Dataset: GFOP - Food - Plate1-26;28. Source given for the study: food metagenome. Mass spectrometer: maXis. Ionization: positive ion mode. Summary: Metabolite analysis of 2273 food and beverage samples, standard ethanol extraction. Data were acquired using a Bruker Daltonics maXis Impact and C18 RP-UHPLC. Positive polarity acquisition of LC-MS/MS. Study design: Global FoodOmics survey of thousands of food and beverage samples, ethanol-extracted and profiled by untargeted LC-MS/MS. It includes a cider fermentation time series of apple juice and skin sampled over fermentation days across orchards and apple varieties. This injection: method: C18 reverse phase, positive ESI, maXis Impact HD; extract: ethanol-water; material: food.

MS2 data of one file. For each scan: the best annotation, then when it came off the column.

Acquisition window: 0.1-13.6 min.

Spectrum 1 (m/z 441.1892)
193.0872;5%,
201.0529;10% = C10H10NaO3+,
216.0766;100% = C11H13NaO3+•,
217.0818;15%,
441.1887;40% = C23H30NaO7+ precursor
Annotation: Putatively 2-(4-Allyl-2,6-dimethoxyphenoxy)-1-(3,4,5-trimethoxyphenyl)-1-propanol (C23H30O7, [M+Na]+): C=CCc1cc(OC)c(OC(C)C(O)c2cc(OC)c(OC)c(OC)c2)c(OC)c1. RT 400 s.

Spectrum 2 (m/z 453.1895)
118.0419;5%,
124.0523;4%,
133.0651;12% = C9H9O+,
150.0687;6%,
161.0603;4% = C10H9O2+,
165.0919;19% = C10H13O2+,
178.0995;6%,
193.0864;100% = C11H13O3+,
194.0901;15%
Annotation: [M+Na]+ of 2-(4-Allyl-2,6-dimethoxyphenoxy)-1-(3,4-dimethoxyphenyl)propyl acetate (C24H30O7); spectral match. C=CCc1cc(OC)c(OC(C)C(OC(C)=O)c2ccc(OC)c(OC)c2)c(OC)c1. (Benzene and substituted derivatives). RT 417 s.

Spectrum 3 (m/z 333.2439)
105.0346;20% = C7H5O+,
106.0354;4%,
117.0701;7% = C9H9+,
135.0435;6%,
137.0623;9%,
145.0658;26% = C10H9O+,
146.0690;5%,
149.0603;100% = C9H9O2+,
150.0643;8%,
162.0677;6%,
177.0926;26% = C11H13O2+,
288.1456;4%
Annotation: The ion is C21H33O3+. RT 441 s.
Ranked candidates: 10-Gingerol, CCCCCCCCCC(O)CC(=O)CCc1ccc(O)c(OC)c1 as [M+H-H2O]+ (24%) | 10-Shogaol, CCCCCCCCCC=CC(=O)CCc1ccc(O)c(OC)c1 as [M+H]+ (9%) | 1-(4-hydroxy-3-methoxyphenyl)tetradec-4-en-6-one, CCCCCCCCC(=O)C=CCCCc1ccc(O)c(OC)c1 as [M+H]+ (3%) | not listed (64%)

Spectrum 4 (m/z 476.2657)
133.0653;10% = C9H9O+,
161.0606;6% = C10H9O2+,
165.0923;18% = C10H13O2+,
193.0869;100% = C11H13O3+,
194.0900;11%
Annotation: Likely formula C26H34O7 ([M+NH4]+, ion C26H38NO7+). Class: Benzene and substituted derivatives. RT 418 s.
Ranked candidates for C26H34O7 [M+NH4]+: C=CCc1cc(OC)c(OC(C)C(OC(=O)CCC)c2ccc(OC)c(OC)c2)c(OC)c1 (in silico) (22%) | not listed (78%)

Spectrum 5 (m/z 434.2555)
133.0653;14% = C9H9O+,
150.0670;4%,
161.0609;7% = C10H9O2+,
165.0914;18% = C10H13O2+,
193.0869;100% = C11H13O3+,
194.0895;8%,
208.1104;13% = C12H16O3+•
Annotation: Likely formula C24H32O6 ([M+NH4]+, ion C24H36NO6+). Class: Benzene and substituted derivatives. RT 400 s.
Ranked candidates for C24H32O6 [M+NH4]+: C=CCc1cc(OC)c(OC(C)C(OCC)c2ccc(OC)c(OC)c2)c(OC)c1 (in silico) (13%) | C=CCc1cc(OC)c(OC(C)C(OC(C)C)c2ccc(O)c(OC)c2)c(OC)c1 (13%) | not listed (74%)

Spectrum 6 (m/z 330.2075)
98.0607;7% = C5H8NO+,
135.0448;100% = C8H7O2+,
136.0483;8%,
149.0609;12% = C9H9O2+,
208.1703;6% = C13H22NO+,
330.2068;18% = C20H28NO3+ precursor
Annotation: The ion is C20H28NO3+. Class: Benzodioxoles. RT 417 s.

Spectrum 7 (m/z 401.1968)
105.0708;8% = C8H9+,
118.0424;10% = C8H6O+•,
124.0530;5%,
133.0658;25% = C9H9O+,
134.0715;4%,
135.0809;5% = C9H11O+,
150.0687;13% = C9H10O2+•,
151.0752;4% = C9H11O2+,
161.0592;7%,
165.0918;30% = C10H13O2+,
166.0956;4%,
192.0785;5%,
193.0867;100% = C11H13O3+,
194.0898;11%,
208.1097;19% = C12H16O3+•
Annotation: Neutral formula C23H30O7 ([M+H-H2O]+); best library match 2-(4-Allyl-2,6-dimethoxyphenoxy)-1-(3,4,5-trimethoxyphenyl)-1-propanol, SMILES COc1c(OC)cc(C(O)C(C)Oc2c(OC)cc(CC=C)cc2OC)cc1OC. RT 401 s.

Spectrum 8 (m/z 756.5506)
184.0742;100% = C5H15NO4P+,
185.0773;6%
Annotation: Likely formula C42H78NO8P ([M+H]+, ion C42H79NO8P+). Class: Glycerophospholipids. RT 595 s.

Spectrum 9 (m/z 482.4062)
89.0610;76%,
133.0870;100%,
177.1128;41%,
195.1222;26%,
283.1774;59% = C12H27O7+,
337.2043;64%
Annotation: Likely formula C25H52O7 ([M+NH4]+, ion C25H56NO7+). Class: Organooxygen compounds. RT 490 s.
Ranked candidates for C25H52O7 [M+NH4]+: CCCCCCCCCCCCCOCCOCCOCCOCCOCCOCCO (28%) | CCCCCCCCCCCC(C)OCCOCCOCCOCCOCCOCCO (in silico) (6%) | not listed (66%)
